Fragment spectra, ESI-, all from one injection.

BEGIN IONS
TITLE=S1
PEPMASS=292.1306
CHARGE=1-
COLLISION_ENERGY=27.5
292.131 100 C14H18N3O4- precursor
127.051 56 C5H7N2O2- loss of C9H11NO2
274.120 48 C14H16N3O3- loss of H2O
156.078 27 C6H10N3O2- loss of C8H8O2
145.062 22 C5H9N2O3- loss of C9H9NO
138.067 18 C6H8N3O- loss of C8H10O3
213.104 18 C13H13N2O- loss of CH5NO3
71.025 17 C2H3N2O-
146.061 10 C9H8NO- loss of C5H10N2O3
59.014 10 C2H3O2-
END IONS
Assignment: Ion formula C14H18N3O4-; adduct and structure open. Likely class: Carboxylic acids and derivatives. (p = 1.00).

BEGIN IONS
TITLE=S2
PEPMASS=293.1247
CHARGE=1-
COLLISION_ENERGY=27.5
293.124 100 C12H21O8- precursor
131.072 70 C6H11O3- loss of C6H10O5
59.014 42 C2H3O2-
71.014 24 C3H3O2-
89.025 21 C3H5O3-
85.066 18 C5H9O-
101.025 15 C4H5O3- loss of C8H16O5
119.035 10 C4H7O4- loss of C8H14O4
113.025 9 C5H5O3- loss of C7H16O5
85.030 6 C4H5O2-
END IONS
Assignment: Ion formula C12H21O8-; adduct and structure open. (p = 1.00).

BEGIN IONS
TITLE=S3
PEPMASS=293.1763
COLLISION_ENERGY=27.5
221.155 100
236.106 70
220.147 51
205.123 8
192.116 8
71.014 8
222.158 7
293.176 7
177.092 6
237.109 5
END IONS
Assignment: No annotation.
